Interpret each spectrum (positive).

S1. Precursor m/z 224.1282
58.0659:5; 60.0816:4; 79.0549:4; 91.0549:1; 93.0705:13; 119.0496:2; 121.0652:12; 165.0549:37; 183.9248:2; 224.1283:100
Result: Composition C12H18NO3+; not identified further. Confidence 1.00. It comes off at 17.0 min.
Peak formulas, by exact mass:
  224.1283 C12H18NO3+ precursor
  165.0549 C9H9O3+
  121.0652 C8H9O+
  119.0496 C8H7O+
  93.0705 C7H9+
  79.0549 C6H7+
  60.0816 C3H10N+
  58.0659 C3H8N+
Candidates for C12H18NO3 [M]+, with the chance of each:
  tyrosine betaine, C[N+](C)(C)C(Cc1ccc(O)cc1)C(=O)O, p=0.10
  C[N+](C)(C)CC(OC(=O)O)c1ccccc1 (in silico), p=0.05
  not listed, p=0.85

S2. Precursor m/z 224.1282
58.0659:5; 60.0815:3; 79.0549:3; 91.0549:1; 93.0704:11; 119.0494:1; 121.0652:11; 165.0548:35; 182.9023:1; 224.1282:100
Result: Composition C12H18NO3+; not identified further. Confidence 1.00. It comes off at 16.6 min.
Peak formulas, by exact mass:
  224.1282 C12H18NO3+ precursor
  165.0548 C9H9O3+
  121.0652 C8H9O+
  93.0704 C7H9+
  79.0549 C6H7+
  60.0815 C3H10N+
  58.0659 C3H8N+
Candidates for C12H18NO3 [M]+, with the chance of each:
  tyrosine betaine, C[N+](C)(C)C(Cc1ccc(O)cc1)C(=O)O, p=0.10
  C[N+](C)(C)CC(OC(=O)O)c1ccccc1 (in silico), p=0.05
  not listed, p=0.85

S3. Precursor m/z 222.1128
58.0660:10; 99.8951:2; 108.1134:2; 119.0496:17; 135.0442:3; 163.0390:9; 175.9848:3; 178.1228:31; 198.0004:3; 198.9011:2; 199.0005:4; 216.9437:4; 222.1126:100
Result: Composition C12H16NO3+; not identified further. Confidence 1.00. It comes off at 16.4 min.
Peak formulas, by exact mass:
  222.1126 C12H16NO3+ precursor
  178.1228 C11H16NO+
  163.0390 C9H7O3+
  135.0442 C8H7O2+
  119.0496 C8H7O+
  58.0660 C3H8N+

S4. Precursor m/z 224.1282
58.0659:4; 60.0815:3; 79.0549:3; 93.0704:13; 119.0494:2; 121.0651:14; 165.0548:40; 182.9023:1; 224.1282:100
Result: Composition C12H18NO3+; not identified further. Confidence 1.00. It comes off at 16.5 min.
Peak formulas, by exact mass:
  224.1282 C12H18NO3+ precursor
  165.0548 C9H9O3+
  121.0651 C8H9O+
  93.0704 C7H9+
  79.0549 C6H7+
  60.0815 C3H10N+
  58.0659 C3H8N+

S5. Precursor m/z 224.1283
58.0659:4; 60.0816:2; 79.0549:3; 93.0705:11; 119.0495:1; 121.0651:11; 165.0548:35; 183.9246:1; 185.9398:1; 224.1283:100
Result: Composition C12H18NO3+; not identified further. Confidence 1.00. It comes off at 16.9 min.
Peak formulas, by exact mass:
  224.1283 C12H18NO3+ precursor
  165.0548 C9H9O3+
  121.0651 C8H9O+
  93.0705 C7H9+
  79.0549 C6H7+
  60.0816 C3H10N+
  58.0659 C3H8N+
Candidates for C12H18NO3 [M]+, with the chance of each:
  tyrosine betaine, C[N+](C)(C)C(Cc1ccc(O)cc1)C(=O)O, p=0.10
  C[N+](C)(C)CC(OC(=O)O)c1ccccc1 (in silico), p=0.05
  not listed, p=0.85

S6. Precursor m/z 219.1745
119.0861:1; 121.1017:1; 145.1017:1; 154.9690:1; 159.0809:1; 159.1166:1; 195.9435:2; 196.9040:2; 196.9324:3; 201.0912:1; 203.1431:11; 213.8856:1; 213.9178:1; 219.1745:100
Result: Composition C15H23O+; not identified further. Confidence 0.94. It comes off at 16.6 min.
Peak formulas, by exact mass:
  219.1745 C15H23O+ precursor
  203.1431 C14H19O+
  159.1166 C12H15+
  145.1017 C11H13+
  121.1017 C9H13+
  119.0861 C9H11+

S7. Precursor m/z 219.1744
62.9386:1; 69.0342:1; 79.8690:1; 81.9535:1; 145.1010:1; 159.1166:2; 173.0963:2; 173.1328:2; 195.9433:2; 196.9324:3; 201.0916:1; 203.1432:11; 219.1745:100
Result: Composition C15H23O+; not identified further. Confidence 0.92. It comes off at 16.5 min.
Peak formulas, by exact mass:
  219.1745 C15H23O+ precursor
  203.1432 C14H19O+
  173.1328 C13H17+
  159.1166 C12H15+
  145.1010 C11H13+
  69.0342 C4H5O+
Candidates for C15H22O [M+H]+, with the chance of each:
  2,2,3,4,5,6,7-heptamethyl-4H-1-benzofuran, CC1=C2OC(C)(C)C(C)=C2C(C)C(C)=C1C, p=0.08
  CC(C)(O)C1=CC2C3(C)C4CCC(C14)C23C, p=0.03
  not listed, p=0.89

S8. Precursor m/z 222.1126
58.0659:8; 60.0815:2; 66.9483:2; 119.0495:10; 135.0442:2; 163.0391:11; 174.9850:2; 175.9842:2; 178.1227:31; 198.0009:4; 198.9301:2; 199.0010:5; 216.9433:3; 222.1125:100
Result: Composition C12H16NO3+; not identified further. Confidence 1.00. It comes off at 16.5 min.
Peak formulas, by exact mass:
  222.1125 C12H16NO3+ precursor
  178.1227 C11H16NO+
  163.0391 C9H7O3+
  135.0442 C8H7O2+
  119.0495 C8H7O+
  60.0815 C3H10N+
  58.0659 C3H8N+

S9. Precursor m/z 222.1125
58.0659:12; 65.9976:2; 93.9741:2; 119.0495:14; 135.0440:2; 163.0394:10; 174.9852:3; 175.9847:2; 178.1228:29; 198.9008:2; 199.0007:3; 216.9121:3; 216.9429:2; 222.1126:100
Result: Composition C12H16NO3+; not identified further. Confidence 1.00. It comes off at 16.9 min.
Peak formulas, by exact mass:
  222.1126 C12H16NO3+ precursor
  178.1228 C11H16NO+
  163.0394 C9H7O3+
  135.0440 C8H7O2+
  119.0495 C8H7O+
  65.9976 C3NO+
  58.0659 C3H8N+

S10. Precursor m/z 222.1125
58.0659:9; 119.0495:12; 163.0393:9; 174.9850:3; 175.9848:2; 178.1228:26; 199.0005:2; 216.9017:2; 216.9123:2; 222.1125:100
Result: Composition C12H16NO3+; not identified further. Confidence 1.00. It comes off at 16.7 min.
Peak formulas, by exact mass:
  222.1125 C12H16NO3+ precursor
  178.1228 C11H16NO+
  163.0393 C9H7O3+
  119.0495 C8H7O+
  58.0659 C3H8N+

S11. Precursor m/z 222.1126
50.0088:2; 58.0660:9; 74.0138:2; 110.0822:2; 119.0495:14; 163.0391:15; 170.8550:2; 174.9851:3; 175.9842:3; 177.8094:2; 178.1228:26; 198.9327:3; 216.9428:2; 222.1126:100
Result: Composition C12H16NO3+; not identified further. Confidence 1.00. It comes off at 16.6 min.
Peak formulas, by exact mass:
  222.1126 C12H16NO3+ precursor
  178.1228 C11H16NO+
  163.0391 C9H7O3+
  119.0495 C8H7O+
  58.0660 C3H8N+

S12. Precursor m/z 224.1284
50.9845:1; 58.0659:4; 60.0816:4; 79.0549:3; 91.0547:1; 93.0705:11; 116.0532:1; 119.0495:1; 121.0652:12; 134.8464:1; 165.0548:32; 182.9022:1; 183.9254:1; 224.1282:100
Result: Composition C12H18NO3+; not identified further. Confidence 1.00. It comes off at 16.4 min.
Peak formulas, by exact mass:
  224.1282 C12H18NO3+ precursor
  165.0548 C9H9O3+
  121.0652 C8H9O+
  93.0705 C7H9+
  79.0549 C6H7+
  60.0816 C3H10N+
  58.0659 C3H8N+
Candidates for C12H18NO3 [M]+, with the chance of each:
  tyrosine betaine, C[N+](C)(C)C(Cc1ccc(O)cc1)C(=O)O, p=0.10
  C[N+](C)(C)CC(OC(=O)O)c1ccccc1 (in silico), p=0.05
  not listed, p=0.85

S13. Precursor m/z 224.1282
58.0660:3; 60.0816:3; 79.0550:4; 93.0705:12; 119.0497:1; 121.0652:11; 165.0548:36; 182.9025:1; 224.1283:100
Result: Composition C12H18NO3+; not identified further. Confidence 1.00. It comes off at 16.8 min.
Peak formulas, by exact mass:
  224.1283 C12H18NO3+ precursor
  165.0548 C9H9O3+
  121.0652 C8H9O+
  93.0705 C7H9+
  79.0550 C6H7+
  60.0816 C3H10N+
  58.0660 C3H8N+

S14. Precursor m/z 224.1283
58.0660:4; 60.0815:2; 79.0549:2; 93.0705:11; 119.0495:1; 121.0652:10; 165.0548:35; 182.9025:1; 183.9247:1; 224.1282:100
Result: Composition C12H18NO3+; not identified further. Confidence 1.00. It comes off at 16.7 min.
Peak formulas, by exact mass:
  224.1282 C12H18NO3+ precursor
  165.0548 C9H9O3+
  121.0652 C8H9O+
  93.0705 C7H9+
  79.0549 C6H7+
  60.0815 C3H10N+
  58.0660 C3H8N+

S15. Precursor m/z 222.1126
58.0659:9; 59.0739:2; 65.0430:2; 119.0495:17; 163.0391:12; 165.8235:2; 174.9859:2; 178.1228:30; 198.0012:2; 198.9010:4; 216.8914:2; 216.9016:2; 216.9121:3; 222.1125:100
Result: Composition C12H16NO3+; not identified further. Confidence 1.00. It comes off at 17.0 min.
Peak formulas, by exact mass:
  222.1125 C12H16NO3+ precursor
  178.1228 C11H16NO+
  163.0391 C9H7O3+
  119.0495 C8H7O+
  58.0659 C3H8N+

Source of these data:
MS platform: Orbitrap QExactive HF
Study design: Interlaboratory comparison of LC-MS/MS analysis of marine dissolved organic matter and algal extracts. Samples include algal extract, a marine DOM mixture, and their mixtures at different ratios, with blanks and QC.
Run type: blank
Data set: DOM Interlab-LCMS 2021 - lab15
Repository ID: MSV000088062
